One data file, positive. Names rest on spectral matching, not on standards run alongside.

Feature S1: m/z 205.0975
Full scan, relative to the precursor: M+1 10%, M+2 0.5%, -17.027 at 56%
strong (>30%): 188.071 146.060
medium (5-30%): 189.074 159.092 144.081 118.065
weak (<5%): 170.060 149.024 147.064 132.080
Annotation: C11H12N2O2, seen as [M+H]+. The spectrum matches Tryptophan, NC(Cc1c[nH]c2ccccc12)C(=O)O (MSI level 2). Could also be O=C(O)CNCc1c[nH]c2ccccc12. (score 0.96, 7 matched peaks). RT 3.7 min. Energy setting: 30.
Assigned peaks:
  118.065 C8H8N+
  132.080 C9H10N+
  144.081 C10H10N+
  146.060 C9H8NO+
  159.092 C10H11N2+
  170.060 C11H8NO+
  188.071 C11H10NO2+

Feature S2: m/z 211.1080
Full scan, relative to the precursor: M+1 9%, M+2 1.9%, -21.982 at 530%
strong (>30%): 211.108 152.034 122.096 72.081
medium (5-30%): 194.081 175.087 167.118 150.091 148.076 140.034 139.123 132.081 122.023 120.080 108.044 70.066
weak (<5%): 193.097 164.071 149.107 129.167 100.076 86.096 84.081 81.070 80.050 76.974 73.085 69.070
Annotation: Ion C10H15N2O3+, likely [M+H]+ of C10H14N2O3; structure open. RT 3.8 min. Energy setting: 30.
Assigned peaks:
  70.066 C4H8N+
  72.081 C4H10N+
  84.081 C5H10N+
  108.044 C6H6NO+
  120.080 C8H10N+
  122.023 C6H4NO2+
  122.096 C8H12N+
  132.081 C9H10N+
  139.123 C8H15N2+
  140.034 C6H6NO3+
  148.076 C9H10NO+
  150.091 C9H12NO+
  152.034 C7H6NO3+
  167.118 C9H15N2O+
  175.087 C10H11N2O+
  194.081 C10H12NO3+
  211.108 C10H15N2O3+ precursor
Chance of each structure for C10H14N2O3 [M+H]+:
  0.12 NCCCCn1c(C=O)ccc1C(=O)O (in silico)
  0.88 not listed

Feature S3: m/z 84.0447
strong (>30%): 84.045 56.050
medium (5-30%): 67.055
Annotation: Ion formula C4H6NO+; adduct and structure open. Possibly formed in the source. RT 3.8 min. Energy setting: 30.
Assigned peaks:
  56.050 C3H6N+
  84.045 C4H6NO+ precursor

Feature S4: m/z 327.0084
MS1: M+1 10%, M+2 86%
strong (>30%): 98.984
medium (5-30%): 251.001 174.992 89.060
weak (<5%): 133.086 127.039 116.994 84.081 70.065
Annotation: Best ion formula, uncertain: C9H19Cl3O4P+. RT 3.8 min. Energy setting: 30.
Chance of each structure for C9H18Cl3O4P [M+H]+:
  0.19 Tris(2-chloropropyl) phosphate, CC(Cl)COP(=O)(OCC(C)Cl)OCC(C)Cl
  0.17 Tris(1-chloro-2-propyl)phosphate, CC(CCl)OP(=O)(OC(C)CCl)OC(C)CCl
  0.06 bis(1-chloropropan-2-yl) 2-chloropropyl phosphate, CC(Cl)COP(=O)(OC(C)CCl)OC(C)CCl
  0.04 1-chloropropan-2-yl bis(2-chloropropyl) phosphate, CC(Cl)COP(=O)(OCC(C)Cl)OC(C)CCl
  0.04 Tris(3-chloropropyl) phosphate, O=P(OCCCCl)(OCCCCl)OCCCCl
  0.50 not listed

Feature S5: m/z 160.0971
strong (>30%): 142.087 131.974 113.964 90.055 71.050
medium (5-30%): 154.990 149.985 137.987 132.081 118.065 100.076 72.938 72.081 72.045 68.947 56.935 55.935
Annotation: Ion C7H14NO3+, likely [M+H]+ of C7H13NO3; structure open. RT 3.8 min. Energy setting: 30.
Assigned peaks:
  71.050 C4H7O+
  72.045 C3H6NO+
  72.081 C4H10N+
  90.055 C3H8NO2+
  100.076 C5H10NO+
  142.087 C7H12NO2+

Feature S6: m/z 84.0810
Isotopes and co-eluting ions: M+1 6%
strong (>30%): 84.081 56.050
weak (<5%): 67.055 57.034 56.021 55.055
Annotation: Ion formula C5H10N+; adduct and structure open. RT 3.8 min. Energy setting: 30.
Assigned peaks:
  55.055 C4H7+
  56.050 C3H6N+
  67.055 C5H7+
  84.081 C5H10N+ precursor
Chance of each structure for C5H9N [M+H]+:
  0.12 Pentanenitrile, CCCCC#N
  0.04 2-methyl-3-methylideneazetidine, C=C1CNC1C
  0.84 not listed

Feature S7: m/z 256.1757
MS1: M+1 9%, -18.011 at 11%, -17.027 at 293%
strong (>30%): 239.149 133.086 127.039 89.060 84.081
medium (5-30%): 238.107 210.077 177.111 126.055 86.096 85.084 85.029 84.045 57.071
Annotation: Ion formula C10H26NO6+; adduct and structure open. RT 3.8 min. Energy setting: 30.
Assigned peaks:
  57.071 C4H9+
  85.029 C4H5O2+
  89.060 C4H9O2+
  127.039 C6H7O3+
  239.149 C10H23O6+

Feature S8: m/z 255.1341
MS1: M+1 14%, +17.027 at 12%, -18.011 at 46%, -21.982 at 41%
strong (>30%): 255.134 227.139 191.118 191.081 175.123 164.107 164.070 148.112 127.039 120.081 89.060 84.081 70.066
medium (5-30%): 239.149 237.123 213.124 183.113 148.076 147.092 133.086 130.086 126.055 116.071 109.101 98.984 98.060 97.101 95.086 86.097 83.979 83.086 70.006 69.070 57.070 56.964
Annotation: Ion C12H19N2O4+, likely [M+H]+ of C12H18N2O4; structure open. RT 3.8 min. Energy setting: 30.
Assigned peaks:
  57.070 C4H9+
  69.070 C5H9+
  70.066 C4H8N+
  83.086 C6H11+
  84.081 C5H10N+
  86.097 C5H12N+
  89.060 C4H9O2+
  95.086 C7H11+
  97.101 C7H13+
  98.060 C5H8NO+
  109.101 C8H13+
  116.071 C5H10NO2+
  120.081 C8H10N+
  126.055 C6H8NO2+
  127.039 C6H7O3+
  130.086 C6H12NO2+
  147.092 C9H11N2+
  148.076 C9H10NO+
  148.112 C10H14N+
  164.070 C9H10NO2+
  164.107 C10H14NO+
  175.123 C11H15N2+
  183.113 C9H15N2O2+
  191.081 C10H11N2O2+
  191.118 C11H15N2O+
  213.124 C10H17N2O3+
  227.139 C11H19N2O3+
  237.123 C12H17N2O3+
  255.134 C12H19N2O4+ precursor

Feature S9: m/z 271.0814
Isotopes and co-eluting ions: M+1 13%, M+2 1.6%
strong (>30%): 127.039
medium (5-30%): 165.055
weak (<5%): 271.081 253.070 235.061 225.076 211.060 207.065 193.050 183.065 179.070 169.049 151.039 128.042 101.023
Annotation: Ion formula C12H15O7+; adduct and structure open. RT 3.8 min. Energy setting: 30.
Assigned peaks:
  127.039 C6H7O3+
  165.055 C9H9O3+
  193.050 C10H9O4+
  207.065 C11H11O4+
  225.076 C11H13O5+
  235.061 C12H11O5+
  253.070 C12H13O6+
  271.081 C12H15O7+ precursor

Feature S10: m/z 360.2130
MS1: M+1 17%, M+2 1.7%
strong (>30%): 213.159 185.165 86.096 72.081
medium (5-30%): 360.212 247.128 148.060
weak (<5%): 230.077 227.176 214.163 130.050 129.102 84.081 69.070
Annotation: Ion C16H30N3O6+, likely [M+H]+ of C16H29N3O6; structure open. RT 3.9 min. Energy setting: 30.
Assigned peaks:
  72.081 C4H10N+
  84.081 C5H10N+
  86.096 C5H12N+
  129.102 C6H13N2O+
  148.060 C5H10NO4+
  185.165 C10H21N2O+
  213.159 C11H21N2O2+
  247.128 C10H19N2O5+
  360.212 C16H30N3O6+ precursor
Chance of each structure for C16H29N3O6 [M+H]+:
  0.48 Ile-Val-Glu, CCC(C)C(N)C(=O)NC(C(=O)NC(CCC(=O)O)C(=O)O)C(C)C
  0.06 Leu-Val-Glu, CC(C)CC(N)C(=O)NC(C(=O)NC(CCC(=O)O)C(=O)O)C(C)C
  0.04 Val-Ile-Glu, CCC(C)C(NC(=O)C(N)C(C)C)C(=O)NC(CCC(=O)O)C(=O)O
  0.42 not listed

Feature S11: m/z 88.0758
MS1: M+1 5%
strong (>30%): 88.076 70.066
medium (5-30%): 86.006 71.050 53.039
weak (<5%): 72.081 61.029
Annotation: Ion C4H10NO+, likely [M+H]+ of C4H9NO; structure open. RT 3.9 min. Energy setting: 30.
Assigned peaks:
  53.039 C4H5+
  70.066 C4H8N+
  71.050 C4H7O+
  88.076 C4H10NO+ precursor
Chance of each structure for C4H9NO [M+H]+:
  0.13 3-iminobutan-2-ol, CC(=N)C(C)O
  0.08 4-iminobutan-2-ol, CC(O)CC=N
  0.05 4-iminobutan-1-ol, N=CCCCO
  0.74 not listed

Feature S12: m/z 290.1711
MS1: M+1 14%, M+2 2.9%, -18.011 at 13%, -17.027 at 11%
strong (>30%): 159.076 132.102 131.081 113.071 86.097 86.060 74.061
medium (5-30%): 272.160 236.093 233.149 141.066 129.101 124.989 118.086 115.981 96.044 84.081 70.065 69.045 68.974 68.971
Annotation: Ion C12H24N3O5+, likely [M+H]+ of C12H23N3O5; structure open. RT 3.9 min. Energy setting: 30.
Assigned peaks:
  69.045 C3H5N2+
  70.065 C4H8N+
  74.061 C3H8NO+
  84.081 C5H10N+
  86.060 C4H8NO+
  86.097 C5H12N+
  96.044 C5H6NO+
  113.071 C5H9N2O+
  118.086 C5H12NO2+
  129.101 C6H13N2O+
  131.081 C5H11N2O2+
  132.102 C6H14NO2+
  141.066 C6H9N2O2+
  159.076 C6H11N2O3+
  233.149 C10H21N2O4+
  272.160 C12H22N3O4+
Chance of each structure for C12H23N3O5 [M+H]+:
  0.12 Gly-Thr-Leu, CC(C)CC(NC(=O)C(NC(=O)CN)C(C)O)C(=O)O
  0.03 Ser-Ala-Leu, CC(C)CC(NC(=O)C(C)NC(=O)C(N)CO)C(=O)O
  0.85 not listed

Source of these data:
Acquired on: Thermo Scientific Q Exactive Plus
